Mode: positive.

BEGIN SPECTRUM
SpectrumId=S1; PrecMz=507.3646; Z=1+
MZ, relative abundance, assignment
195.100, 6616, C9H16NaO3+
196.102, 710, 
251.125, 1525, 
313.274, 3455, C19H37O3+ (C9H15NaO3 lost)
314.278, 740, 
335.255, 385, 
406.348, 1405, 
434.380, 452, 
448.392, 493, 
507.365, 10000, precursor
END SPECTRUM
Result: Ion formula probably C28H52NaO6+. Retention time: 2242 s.

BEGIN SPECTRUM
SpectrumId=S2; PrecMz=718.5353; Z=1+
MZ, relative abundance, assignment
81.069, 509, C6H9+
89.059, 518, 
109.101, 612, C8H13+
239.237, 1866, C16H31O+
265.252, 1573, C18H33O+
313.271, 679, C19H37O3+
575.507, 641, C37H67O4+ (C2H10NO4P lost)
577.518, 10000, C37H69O4+ (C2H8NO4P lost)
578.523, 3652, 
579.526, 1385, 
END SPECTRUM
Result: C39H77NO8P+; most likely C39H76NO8P as [M+H]+. No structure assigned. Class: Glycerophospholipids. Retention time: 1258 s.

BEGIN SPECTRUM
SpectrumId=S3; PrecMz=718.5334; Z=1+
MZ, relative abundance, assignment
89.060, 558, 
95.086, 539, C7H11+
117.090, 612, C6H13O2+
239.237, 1230, C16H31O+
265.254, 2061, C18H33O+
308.295, 518, C20H38NO+
575.505, 864, C37H67O4+ (C2H10NO4P lost)
577.520, 10000, C37H69O4+ (C2H8NO4P lost)
578.524, 5308, C33H73NO4P+ (C6H4O4 lost)
579.527, 694, 
END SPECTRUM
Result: C39H77NO8P+; most likely C39H76NO8P as [M+H]+. No structure assigned. Class: Glycerophospholipids. Retention time: 1308 s.

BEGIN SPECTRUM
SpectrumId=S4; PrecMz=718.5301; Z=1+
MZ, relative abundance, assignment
89.060, 555, 
117.092, 521, C6H13O2+
239.238, 1256, C16H31O+
265.253, 1597, C18H33O+
308.296, 703, C20H38NO+
339.290, 613, C21H39O3+
575.505, 565, C37H67O4+ (C2H10NO4P lost)
577.519, 10000, C37H69O4+ (C2H8NO4P lost)
578.523, 5000, 
579.527, 1332, 
END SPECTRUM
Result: C39H77NO8P+; most likely C39H76NO8P as [M+H]+. No structure assigned. Class: Glycerophospholipids. Retention time: 1387 s.

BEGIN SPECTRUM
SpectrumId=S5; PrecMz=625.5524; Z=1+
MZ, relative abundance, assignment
70.065, 1503, C4H8N+
115.087, 10000, C5H11N2O+
333.293, 2089, C21H37N2O+
351.301, 9092, C21H39N2O2+
352.285, 1808, C21H38NO3+
352.303, 2664, 
369.311, 5122, C21H41N2O3+
370.318, 1321, 
371.326, 2805, C21H43N2O3+
387.323, 1696, C21H43N2O4+
END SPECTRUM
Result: C37H73N2O5+; most likely C37H72N2O5 as [M+H]+. No structure assigned. Class: Carboxylic acids and derivatives. Retention time: 1295 s.
Chance of each structure for C37H72N2O5 [M+H]+: CCCCCCCCCCCCCCCC(=O)OC(CCCCCCCCCCCCC)CC(=O)NC(CCCN)C(=O)O, p=0.50; CCCCCCCCCCCCCCCC(=O)OC(CCCCCCCC)CCCCCCC(=O)NC(CCCN)C(=O)O, p=0.15; not listed, p=0.35

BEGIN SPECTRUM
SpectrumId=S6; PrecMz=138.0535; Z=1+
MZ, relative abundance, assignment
65.038, 2240, C5H5+ (C2H3NO2 lost)
92.050, 10000, C6H6N+ (CH2O2 lost)
93.053, 771, 
120.045, 9995, C7H6NO+ (H2O lost)
121.048, 1044, 
END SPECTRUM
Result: Ion formula C7H8NO2+; adduct and structure open. Class: Benzene and substituted derivatives. Retention time: 60 s.

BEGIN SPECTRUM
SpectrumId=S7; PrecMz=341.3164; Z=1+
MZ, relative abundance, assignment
70.065, 3569, C4H8N+
88.075, 1344, C4H10NO+
188.918, 635, 
294.281, 10000, C19H36NO+ (CH5NO lost)
295.283, 2810, 
313.205, 1003, 
323.304, 955, C20H39N2O+ (H2O lost)
324.290, 739, C20H38NO2+ (NH3 lost)
324.309, 769, 
325.293, 583, 
END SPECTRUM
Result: Ion formula C20H41N2O2+; adduct and structure open. Retention time: 1041 s.

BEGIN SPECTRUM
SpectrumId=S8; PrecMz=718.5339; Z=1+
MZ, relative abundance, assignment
81.070, 520, C6H9+
89.060, 564, 
103.075, 765, C5H11O2+
109.101, 424, C8H13+
239.237, 972, C16H31O+
265.254, 972, C18H33O+
313.275, 1009, C19H37O3+
577.518, 10000, C37H69O4+ (C2H8NO4P lost)
578.525, 3857, C33H73NO4P+ (C6H4O4 lost)
579.529, 981, 
END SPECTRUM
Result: C39H77NO8P+; most likely C39H76NO8P as [M+H]+. No structure assigned. Retention time: 1338 s.

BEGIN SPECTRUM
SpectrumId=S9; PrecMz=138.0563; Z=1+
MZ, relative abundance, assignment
65.039, 2090, C5H5+ (C2H3NO2 lost)
92.050, 10000, C6H6N+ (CH2O2 lost)
93.053, 491, 
120.045, 8560, C7H6NO+ (H2O lost)
121.048, 1161, 
END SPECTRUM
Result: Ion formula C7H8NO2+; adduct and structure open. Retention time: 116 s.

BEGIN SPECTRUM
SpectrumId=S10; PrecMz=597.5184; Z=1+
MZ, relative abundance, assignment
59.049, 4666, C3H7O+
87.044, 4272, C4H7O2+
89.060, 3987, 
101.060, 2842, C5H9O2+
103.075, 5518, C5H11O2+
115.087, 10000, C5H11N2O+
117.091, 3711, C6H13O2+
333.292, 3340, 
351.300, 8809, C21H39N2O2+
369.311, 6299, C21H41N2O3+
END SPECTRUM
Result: C35H69N2O5+; most likely C35H68N2O5 as [M+H]+. No structure assigned. Class: Carboxylic acids and derivatives. Retention time: 1786 s.

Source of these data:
Instrument: maXis
Run type: blank
Study: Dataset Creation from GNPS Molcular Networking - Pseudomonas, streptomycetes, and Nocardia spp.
Tags: paired omics, Pseudomonas, Nocardia, Streptomycetes
